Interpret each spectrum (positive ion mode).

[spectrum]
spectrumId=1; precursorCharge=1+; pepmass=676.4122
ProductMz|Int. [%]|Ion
89.060|100|C4H9O2+
215.128|79|C11H19O4+
133.086|66|
199.133|57|C11H19O3+
227.128|28|C12H19O4+
271.155|26|C14H23O5+
289.165|22|C14H25O6+
245.139|19|C12H21O5+
177.113|17|
259.154|14|C13H23O5+
Assignment: Ion C30H62NO15+, likely [M+NH4]+ of C30H58O15; structure open. Estimated probability 0.97. Retention time: 375 s.

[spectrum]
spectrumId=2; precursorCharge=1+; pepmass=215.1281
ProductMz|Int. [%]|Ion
215.128|100|precursor
97.101|20|C7H13+ loss of C4H6O4
125.096|16|C8H13O+ loss of C3H6O3
83.086|7|C6H11+ loss of C5H8O4
107.086|6|C8H11+ loss of C3H8O4
79.055|3|C6H7+ loss of C5H12O4
189.112|2|C9H17O4+ loss of C2H2
81.070|2|C6H9+ loss of C5H10O4
135.081|2|C9H11O+ loss of C2H8O3
93.070|1|C7H9+ loss of C4H10O4
Assignment: Ion formula C11H19O4+; adduct and structure open. Estimated probability 1.00. Retention time: 380 s.

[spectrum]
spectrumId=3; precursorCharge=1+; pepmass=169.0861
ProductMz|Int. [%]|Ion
109.065|100|C7H9O+ loss of C2H4O2
123.080|43|C8H11O+ loss of CH2O2
81.070|35|C6H9+ loss of C3H4O3
111.044|12|C6H7O2+ loss of C3H6O
169.086|10|precursor
79.054|6|C6H7+ loss of C3H6O3
141.091|4|C8H13O2+ loss of CO
127.075|4|
123.117|3|
99.080|3|
Assignment: Ion formula C9H13O3+; adduct and structure open. Estimated probability 1.00. Retention time: 366 s.

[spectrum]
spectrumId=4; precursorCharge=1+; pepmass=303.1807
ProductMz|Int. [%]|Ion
215.128|100|C11H19O4+ loss of C4H8O2
303.181|40|precursor
99.044|27|C5H7O2+
197.118|24|C11H17O3+ loss of C4H10O3
259.155|22|C13H23O5+ loss of C2H4O
97.101|17|C7H13+
125.096|16|C8H13O+ loss of C7H14O5
107.086|7|C8H11+ loss of C7H16O6
89.060|5|C4H9O2+
83.086|5|C6H11+
Assignment: Ion formula C15H27O6+; adduct and structure open. Estimated probability 0.96. Retention time: 382 s.

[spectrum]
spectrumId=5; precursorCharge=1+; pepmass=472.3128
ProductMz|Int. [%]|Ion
155.107|100|C9H15O2+
89.060|41|C4H9O2+
83.086|32|C6H11+
133.086|26|
111.081|21|C7H11O+
437.275|21|C21H41O9+ loss of H2O + NH3
129.091|17|C7H13O2+
217.144|15|C11H21O4+
173.118|14|C9H17O3+
99.044|12|C5H7O2+
Assignment: Ion C21H46NO10+, likely [M+NH4]+ of C21H42O10; structure open. Estimated probability 0.97. Retention time: 341 s.

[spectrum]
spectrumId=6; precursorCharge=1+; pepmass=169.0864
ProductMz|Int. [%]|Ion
109.065|100|C7H9O+ loss of C2H4O2
123.080|43|C8H11O+ loss of CH2O2
81.070|37|C6H9+ loss of C3H4O3
111.044|11|C6H7O2+ loss of C3H6O
79.054|7|C6H7+ loss of C3H6O3
169.086|7|precursor
127.075|4|
141.091|4|
99.080|2|
95.086|1|
Assignment: Ion formula C9H13O3+; adduct and structure open. Estimated probability 1.00. Retention time: 338 s.

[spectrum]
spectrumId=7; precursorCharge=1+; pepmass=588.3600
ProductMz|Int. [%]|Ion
215.128|100|C11H19O4+
289.165|75|C14H25O6+
89.060|37|C4H9O2+
245.139|37|C12H21O5+
133.086|24|
271.154|23|C14H23O5+
125.096|22|C8H13O+
259.154|21|C13H23O5+
227.128|21|C12H19O4+
189.112|18|C9H17O4+
Assignment: Ion C26H54NO13+, likely [M+NH4]+ of C26H50O13; structure open. Estimated probability 0.99. Retention time: 369 s.

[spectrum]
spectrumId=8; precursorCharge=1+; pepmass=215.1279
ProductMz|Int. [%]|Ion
215.128|100|precursor
97.101|21|C7H13+ loss of C4H6O4
125.096|17|C8H13O+ loss of C3H6O3
83.086|8|C6H11+ loss of C5H8O4
109.101|8|C8H13+ loss of C3H6O4
107.086|6|C8H11+ loss of C3H8O4
137.096|4|C9H13O+ loss of C2H6O3
155.107|3|C9H15O2+ loss of C2H4O2
197.117|3|C11H17O3+ loss of H2O
79.055|3|C6H7+ loss of C5H12O4
Assignment: Ion formula C11H19O4+; adduct and structure open. Estimated probability 1.00. Retention time: 388 s.

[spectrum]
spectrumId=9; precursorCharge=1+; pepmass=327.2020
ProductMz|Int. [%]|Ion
89.060|100|C4H9O2+
133.086|54|
177.113|11|
327.206|6|
81.034|4|C5H5O+
127.050|4|
87.044|3|
107.071|2|
98.984|2|
283.176|2|
Assignment: [M+H]+ of C14H30O8: heptaethylene glycol, OCCOCCOCCOCCOCCOCCOCCO, or an isomer much like it. Estimated probability 0.94. Retention time: 354 s.
Chance of each structure for C14H30O8 [M+H]+: heptaethylene glycol, OCCOCCOCCOCCOCCOCCOCCO, p=0.48; none of these, p=0.52

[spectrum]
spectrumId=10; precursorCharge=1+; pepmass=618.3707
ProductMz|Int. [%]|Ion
231.123|100|C11H19O5+
89.060|41|C4H9O2+
275.149|39|C13H23O6+
185.117|35|C10H17O3+
201.112|33|C10H17O4+
133.086|26|
257.139|24|C13H21O5+
187.097|13|C9H15O4+
245.139|9|C12H21O5+
95.086|9|C7H11+
Assignment: Ion C27H56NO14+, likely [M+NH4]+ of C27H52O14; structure open. Estimated probability 0.98. Retention time: 346 s.

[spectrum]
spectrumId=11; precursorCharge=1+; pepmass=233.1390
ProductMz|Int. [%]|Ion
151.076|100|C9H11O2+ loss of C2H10O3
123.081|41|C8H11O+ loss of C3H10O4
215.128|20|C11H19O4+ loss of H2O
183.102|17|C10H15O3+ loss of CH6O2
105.070|11|C8H9+ loss of C3H12O5
95.086|5|C7H11+ loss of C4H10O5
133.065|5|C9H9O+ loss of C2H12O4
97.101|3|
125.096|3|
81.070|2|
Assignment: Ion C11H21O5+, likely [M+H]+ of C11H20O5; structure open. Estimated probability 0.98. Retention time: 338 s.

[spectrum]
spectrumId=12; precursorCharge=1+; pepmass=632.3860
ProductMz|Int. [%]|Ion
201.112|100|C10H17O4+
89.060|22|C4H9O2+
245.139|21|C12H21O5+
289.165|18|C14H25O6+
133.086|13|
333.191|8|C16H29O7+
183.102|7|C10H15O3+
83.086|6|C6H11+
177.112|4|
111.081|4|
Assignment: Ion C28H58NO14+, likely [M+NH4]+ of C28H54O14; structure open. Estimated probability 0.99. Retention time: 380 s.
Chance of each structure for C28H54O14 [M+NH4]+: O=C(CCCCCCC(=O)OCCOCCOCCOCCOCCO)OCCOCCOCCOCCOCCO (in silico), p=0.13; O=C(O)CCCCCCC(=O)OCCOCCOCCOCCOCCOCCOCCOCCOCCOCCO (in silico), p=0.06; none of these, p=0.81

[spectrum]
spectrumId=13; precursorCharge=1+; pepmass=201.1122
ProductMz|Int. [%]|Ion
139.112|100|C9H15O+ loss of CH2O3
121.101|66|C9H13+ loss of CH4O4
93.070|40|C7H9+ loss of C3H8O4
81.070|39|C6H9+ loss of C4H8O4
97.065|24|C6H9O+ loss of C4H8O3
95.086|23|C7H11+ loss of C3H6O4
97.101|20|C7H13+ loss of C3H4O4
79.054|15|C6H7+ loss of C4H10O4
111.117|14|C8H15+ loss of C2H2O4
201.112|10|precursor
Assignment: Ion formula C10H17O4+; adduct and structure open. Estimated probability 0.99. Retention time: 360 s.

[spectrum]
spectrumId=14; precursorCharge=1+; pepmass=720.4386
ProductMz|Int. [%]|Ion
215.128|100|C11H19O4+
89.060|72|C4H9O2+
289.165|67|C14H25O6+
245.139|47|C12H21O5+
133.086|46|
271.154|36|C14H23O5+
259.154|25|C13H23O5+
125.096|21|C8H13O+
199.133|20|C11H19O3+
227.128|19|C12H19O4+
Assignment: Ion C32H66NO16+, likely [M+NH4]+ of C32H62O16; structure open. Estimated probability 0.98. Retention time: 384 s.

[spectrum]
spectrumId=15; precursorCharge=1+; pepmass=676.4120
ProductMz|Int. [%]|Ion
201.112|100|C10H17O4+
89.060|30|C4H9O2+
245.139|23|C12H21O5+
133.086|18|
289.165|16|C14H25O6+
83.086|9|C6H11+
183.102|7|C10H15O3+
215.128|6|C11H19O4+
333.191|5|C16H29O7+
111.081|5|C7H11O+
Assignment: Ion C30H62NO15+, likely [M+NH4]+ of C30H58O15; structure open. Estimated probability 0.92. Retention time: 381 s.
Chance of each structure for C30H58O15 [M+NH4]+: O=C(O)CCCCCCC(=O)OCCOCCOCCOCCOCCOCCOCCOCCOCCOCCOCCO (in silico), p=0.07; O=C(CCCCCCC(=O)OCCOCCOCCOCCOCCOCCO)OCCOCCOCCOCCOCCO (in silico), p=0.04; none of these, p=0.89

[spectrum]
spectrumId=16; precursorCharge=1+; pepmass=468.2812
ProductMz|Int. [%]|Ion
213.112|100|C11H17O4+
169.086|18|C9H13O3+
89.060|12|C4H9O2+
283.176|12|C12H27O7+ loss of C9H15NO3
133.086|10|
123.081|10|C8H11O+
109.065|8|C7H9O+
151.076|7|C9H11O2+
195.102|4|C11H15O3+
177.112|4|
Assignment: Ion formula probably C21H42NO10+. Estimated probability 0.69. Retention time: 344 s.

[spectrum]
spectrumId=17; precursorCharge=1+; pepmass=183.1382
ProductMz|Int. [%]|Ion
183.138|100|precursor
95.086|37|C7H11+ loss of C4H8O2
99.044|33|C5H7O2+ loss of C6H12
93.070|23|C7H9+ loss of C4H10O2
123.081|19|C8H11O+ loss of C3H8O
121.101|15|C9H13+ loss of C2H6O2
81.070|14|C6H9+ loss of C5H10O2
79.055|9|C6H7+ loss of C5H12O2
123.117|8|C9H15+ loss of C2H4O2
97.065|8|C6H9O+ loss of C5H10O
Assignment: Ion formula C11H19O2+; adduct and structure open. Estimated probability 0.99. Retention time: 386 s.

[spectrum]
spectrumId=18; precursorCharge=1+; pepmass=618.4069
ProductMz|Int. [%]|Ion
169.122|100|C10H17O2+
89.060|64|C4H9O2+
125.096|43|C8H13O+
133.086|41|
97.101|26|C7H13+
231.159|16|C12H23O4+
187.133|13|C10H19O3+
177.112|11|
143.107|10|C8H15O2+
87.044|9|C4H7O2+
Assignment: Ion C28H60NO13+, likely [M+NH4]+ of C28H56O13; structure open. Estimated probability 0.99. Retention time: 393 s.

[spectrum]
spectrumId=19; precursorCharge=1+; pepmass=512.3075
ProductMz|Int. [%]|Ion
169.086|100|C9H13O3+
109.065|54|C7H9O+
327.202|44|C14H31O8+ loss of C9H15NO3
133.086|23|
89.060|22|C4H9O2+
123.081|13|C8H11O+
177.112|7|
81.070|6|C6H9+
111.044|5|C6H7O2+
141.091|5|C8H13O2+
Assignment: Ion formula C23H46NO11+; adduct and structure open. This ion alone may not settle the call. Estimated probability 0.93. Retention time: 368 s.

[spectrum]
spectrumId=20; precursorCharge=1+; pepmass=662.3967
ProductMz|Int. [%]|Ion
187.097|100|C9H15O4+
89.060|56|C4H9O2+
133.086|39|
169.086|33|C9H13O3+
275.149|32|C13H23O6+
231.123|28|C11H19O5+
201.113|20|C10H17O4+
319.176|16|C15H27O7+
143.071|10|C7H11O3+
177.112|10|
Assignment: Ion C29H60NO15+, likely [M+NH4]+ of C29H56O15; structure open. Estimated probability 0.92. Retention time: 357 s.
Chance of each structure for C29H56O15 [M+NH4]+: O=C(O)CCCCCC(=O)OCCOCCOCCOCCOCCOCCOCCOCCOCCOCCOCCO (in silico), p=0.06; O=C(CCCCCC(=O)OCCOCCOCCOCCOCCOCCO)OCCOCCOCCOCCOCCO (in silico), p=0.04; none of these, p=0.90

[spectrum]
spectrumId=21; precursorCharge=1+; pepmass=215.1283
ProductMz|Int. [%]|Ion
215.128|100|precursor
97.101|21|C7H13+ loss of C4H6O4
125.096|17|C8H13O+ loss of C3H6O3
83.086|8|C6H11+ loss of C5H8O4
107.086|6|C8H11+ loss of C3H8O4
79.055|3|C6H7+ loss of C5H12O4
189.112|2|C9H17O4+ loss of C2H2
81.070|2|C6H9+ loss of C5H10O4
135.080|2|C9H11O+ loss of C2H8O3
93.070|1|C7H9+ loss of C4H10O4
Assignment: Ion formula C11H19O4+; adduct and structure open. Estimated probability 1.00. Retention time: 348 s.

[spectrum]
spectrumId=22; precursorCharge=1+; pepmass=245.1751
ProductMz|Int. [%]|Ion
139.112|100|C9H15O+ loss of C4H10O3
183.138|99|C11H19O2+ loss of C2H6O2
245.175|79|precursor
121.101|75|C9H13+ loss of C4H12O4
93.070|53|C7H9+ loss of C6H16O4
81.070|37|C6H9+ loss of C7H16O4
97.065|26|C6H9O+ loss of C7H16O3
95.086|23|C7H11+ loss of C6H14O4
99.044|23|C5H7O2+ loss of C8H18O2
79.055|20|C6H7+ loss of C7H18O4
Assignment: Ion formula C13H25O4+; adduct and structure open. Estimated probability 1.00. Retention time: 376 s.

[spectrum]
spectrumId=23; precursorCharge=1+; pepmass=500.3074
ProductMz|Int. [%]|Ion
215.128|100|C11H19O4+
289.165|85|
245.139|39|C12H21O5+
125.096|23|C8H13O+
227.128|23|C12H19O4+
271.154|21|C14H23O5+
89.060|21|C4H9O2+
189.112|20|C9H17O4+
259.154|19|C13H23O5+
201.112|16|C10H17O4+
Assignment: Ion C22H46NO11+, likely [M+NH4]+ of C22H42O11; structure open. Estimated probability 0.97. Retention time: 355 s.

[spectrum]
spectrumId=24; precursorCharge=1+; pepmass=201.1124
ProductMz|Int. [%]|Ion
201.112|100|precursor
83.086|31|C6H11+ loss of C4H6O4
111.081|12|C7H11O+ loss of C3H6O3
109.065|7|C7H9O+ loss of C3H8O3
157.086|5|C8H13O3+ loss of C2H4O
183.102|4|C10H15O3+ loss of H2O
141.091|3|C8H13O2+ loss of C2H4O2
175.097|3|C8H15O4+ loss of C2H2
95.086|3|C7H11+ loss of C3H6O4
81.070|3|C6H9+ loss of C4H8O4
Assignment: Ion formula C10H17O4+; adduct and structure open. Possibly formed in the source. Estimated probability 1.00. Retention time: 342 s.

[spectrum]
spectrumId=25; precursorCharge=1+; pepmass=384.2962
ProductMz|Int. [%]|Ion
89.060|100|C4H9O2+
133.086|66|
367.270|65|C18H39O7+ loss of NH3
117.091|51|C6H13O2+
111.117|32|C8H15+
239.149|27|C10H23O6+ loss of C8H19NO
175.133|19|C9H19O3+
177.112|12|
151.097|10|C6H15O4+
129.128|6|C8H17O+
Assignment: Ion C18H42NO7+, likely [M+NH4]+ of C18H38O7; structure open. Estimated probability 0.99. Retention time: 370 s.
Chance of each structure for C18H38O7 [M+NH4]+: OCCCCCCCCOCCOCCOCCOCCOCCO, p=0.14; CCCCCCC(O)COCCOCCOCCOCCOCCO, p=0.08; none of these, p=0.78

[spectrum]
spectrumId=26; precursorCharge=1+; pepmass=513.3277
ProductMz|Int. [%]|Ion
169.123|100|C10H17O2+
89.060|44|C4H9O2+
125.096|37|C8H13O+
97.101|24|C7H13+
133.086|23|
187.133|13|C10H19O3+
99.044|10|C5H7O2+
231.159|9|C12H23O4+
81.070|8|C6H9+
107.086|7|C8H11+
Assignment: Ion formula C24H49O11+; adduct and structure open. Class: Fatty Acyls. Estimated probability 0.99. Retention time: 384 s.

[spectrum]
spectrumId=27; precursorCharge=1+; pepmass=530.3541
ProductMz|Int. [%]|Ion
169.122|100|C10H17O2+
89.060|46|C4H9O2+
125.096|40|C8H13O+
133.086|29|
97.101|25|C7H13+
231.159|14|C12H23O4+
187.133|14|C10H19O3+
495.317|9|C24H47O10+ loss of H2O + NH3
143.107|9|C8H15O2+
99.044|8|C5H7O2+
Assignment: Ion C24H52NO11+, likely [M+NH4]+ of C24H48O11; structure open. Estimated probability 0.99. Retention time: 382 s.

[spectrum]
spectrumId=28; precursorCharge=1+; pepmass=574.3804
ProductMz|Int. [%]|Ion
187.133|100|C10H19O3+
89.060|20|C4H9O2+
169.122|20|C10H17O2+
133.086|14|
125.096|4|C8H13O+
177.112|4|
97.101|3|
87.044|3|
187.097|3|
99.044|2|
Assignment: Ion C26H56NO12+, likely [M+NH4]+ of C26H52O12; structure open. Class: Fatty Acyls. Estimated probability 0.99. Retention time: 375 s.
Chance of each structure for C26H52O12 [M+NH4]+: O=C(CCCCCCCO)OCCOCCOCCOCCOCCOCCOCCOCCOCCO (in silico), p=0.16; CCCCCC(O)CC(=O)OCCOCCOCCOCCOCCOCCOCCOCCOCCO (in silico), p=0.03; none of these, p=0.81

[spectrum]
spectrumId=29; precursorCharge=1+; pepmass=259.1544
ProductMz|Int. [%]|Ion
125.096|100|C8H13O+ loss of C5H10O4
97.101|70|C7H13+ loss of C6H10O5
259.154|49|precursor
189.112|40|
203.128|38|C10H19O4+ loss of C3H4O
107.086|26|C8H11+ loss of C5H12O5
135.081|19|C9H11O+ loss of C4H12O4
83.086|18|C6H11+ loss of C7H12O5
153.091|16|C9H13O2+ loss of C4H10O3
171.102|11|
Assignment: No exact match. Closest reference: Diethyl 2-methyl-3-oxosuccinate, CCOC(=O)C(=O)C(C)C(=O)OCC ([M+H]+ 203.0914), shifted by +56.0626 (+C4H8). So [M+H]+ of C13H22O5. The link is tentative. Retention time: 385 s.

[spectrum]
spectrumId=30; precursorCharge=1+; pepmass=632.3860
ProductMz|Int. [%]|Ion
215.128|100|C11H19O4+
289.165|74|C14H25O6+
89.060|46|C4H9O2+
245.139|38|C12H21O5+
133.086|29|
271.154|28|C14H23O5+
259.154|21|C13H23O5+
125.096|21|C8H13O+
227.128|19|C12H19O4+
189.112|17|C9H17O4+
Assignment: Ion C28H58NO14+, likely [M+NH4]+ of C28H54O14; structure open. Estimated probability 0.99. Retention time: 374 s.
Chance of each structure for C28H54O14 [M+NH4]+: O=C(CCCCCCCC(=O)OCC(O)CO)OCCOCCOCCOCCOCCOCCOCCOCCO (in silico), p=0.21; none of these, p=0.79

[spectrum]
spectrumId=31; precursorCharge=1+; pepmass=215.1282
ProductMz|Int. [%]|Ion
215.128|100|precursor
97.101|18|C7H13+ loss of C4H6O4
125.096|15|C8H13O+ loss of C3H6O3
83.086|8|C6H11+ loss of C5H8O4
95.086|8|C7H11+ loss of C4H8O4
97.065|6|C6H9O+ loss of C5H10O3
107.086|6|C8H11+ loss of C3H8O4
137.096|5|C9H13O+ loss of C2H6O3
151.112|5|C10H15O+ loss of CH2O2 + H2O
109.101|5|C8H13+ loss of C3H6O4
Assignment: Ion formula C11H19O4+; adduct and structure open. Possibly formed in the source. Estimated probability 1.00. Retention time: 365 s.

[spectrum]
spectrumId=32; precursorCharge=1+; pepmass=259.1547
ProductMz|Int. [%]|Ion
259.154|100|precursor
215.128|77|C11H19O4+ loss of C2H4O
139.112|41|C9H15O+ loss of C4H8O4
203.128|38|C10H19O4+ loss of C3H4O
97.101|31|C7H13+ loss of C6H10O5
121.101|31|C9H13+ loss of C4H10O5
125.096|20|C8H13O+ loss of C5H10O4
81.070|17|C6H9+ loss of C7H14O5
93.070|14|C7H9+ loss of C6H14O5
107.086|11|C8H11+ loss of C5H12O5
Assignment: Ion formula probably C13H23O5+. Estimated probability 0.88. Retention time: 346 s.

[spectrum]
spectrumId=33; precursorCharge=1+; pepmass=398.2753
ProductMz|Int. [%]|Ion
169.122|100|C10H17O2+
125.096|46|C8H13O+
363.238|28|C18H35O7+ loss of H2O + NH3
89.060|27|C4H9O2+
97.101|27|C7H13+
187.133|19|C10H19O3+
133.086|16|
231.159|14|
275.185|12|
143.107|9|C8H15O2+
Assignment: Ion C18H40NO8+, likely [M+NH4]+ of C18H36O8; structure open. Estimated probability 1.00. Retention time: 361 s.

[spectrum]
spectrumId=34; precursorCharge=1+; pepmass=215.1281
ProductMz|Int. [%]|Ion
215.128|100|precursor
97.101|20|C7H13+ loss of C4H6O4
125.096|16|C8H13O+ loss of C3H6O3
83.086|9|C6H11+ loss of C5H8O4
107.086|6|C8H11+ loss of C3H8O4
79.055|3|C6H7+ loss of C5H12O4
81.070|2|C6H9+ loss of C5H10O4
189.112|2|C9H17O4+ loss of C2H2
135.081|2|C9H11O+ loss of C2H8O3
93.070|1|C7H9+ loss of C4H10O4
Assignment: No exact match. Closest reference: Azelaic acid, O=C(O)CCCCCCCC(=O)O ([M+H]+ 189.1121), shifted by +26.0157 (+C2H2). That gives C11H18O4 ([M+H]+). Suggests C2H2 more (two carbons and a double bond). The link is tentative. Co-elutes with scan 30, which gives this ion as a fragment: possibly formed in the source. Retention time: 371 s.

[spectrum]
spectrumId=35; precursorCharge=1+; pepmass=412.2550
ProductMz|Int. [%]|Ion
169.123|100|C10H17O2+
125.096|58|C8H13O+
103.039|51|C4H7O3+
89.060|31|C4H9O2+
377.217|29|C18H33O8+ loss of H2O + NH3
133.086|26|
97.101|25|C7H13+
143.107|20|C8H15O2+
187.133|17|C10H19O3+
245.139|12|
Assignment: Ion C18H38NO9+, likely [M+NH4]+ of C18H34O9; structure open. Class: Carboxylic acids and derivatives. Estimated probability 0.95. Retention time: 369 s.

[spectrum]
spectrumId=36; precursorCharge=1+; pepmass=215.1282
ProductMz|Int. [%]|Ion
215.128|100|precursor
97.101|19|C7H13+ loss of C4H6O4
133.101|18|
125.096|15|C8H13O+ loss of C3H6O3
151.112|10|C10H15O+ loss of CH2O2 + H2O
83.086|7|C6H11+ loss of C5H8O4
107.086|7|C8H11+ loss of C3H8O4
109.101|6|C8H13+ loss of C3H6O4
91.054|4|C7H7+ loss of C4H12O4
161.096|3|C11H13O+ loss of 3 H2O
Assignment: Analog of Azelaic acid (O=C(O)CCCCCCCC(=O)O); mass difference +26.0157, +C2H2. Likely C11H18O4, observed as [M+H]+. The scaffold is a hypothesis. Retention time: 359 s.

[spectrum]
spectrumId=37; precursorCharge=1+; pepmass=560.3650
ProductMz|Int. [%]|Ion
173.118|100|C9H17O3+
89.060|43|C4H9O2+
133.086|30|
155.107|18|C9H15O2+
177.112|8|
87.044|7|C4H7O2+
415.254|5|C18H39O10+ loss of C7H15NO2
83.086|4|C6H11+
99.044|4|C5H7O2+
111.081|3|
Assignment: Ion C25H54NO12+, likely [M+NH4]+ of C25H50O12; structure open. Estimated probability 0.95. Retention time: 344 s.

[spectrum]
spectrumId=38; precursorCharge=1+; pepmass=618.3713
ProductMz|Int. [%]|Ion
89.060|100|C4H9O2+
185.118|83|C10H17O3+
133.086|64|
213.113|27|C11H17O4+
231.123|22|C11H19O5+
201.113|21|C10H17O4+
87.044|18|C4H7O2+
257.139|18|C13H21O5+
177.113|17|
229.144|12|C12H21O4+
Assignment: Ion C27H56NO14+, likely [M+NH4]+ of C27H52O14; structure open. Estimated probability 0.94. Retention time: 339 s.

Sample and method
Source given for the study: environmental samples
Instrument: Q Exactive
Material: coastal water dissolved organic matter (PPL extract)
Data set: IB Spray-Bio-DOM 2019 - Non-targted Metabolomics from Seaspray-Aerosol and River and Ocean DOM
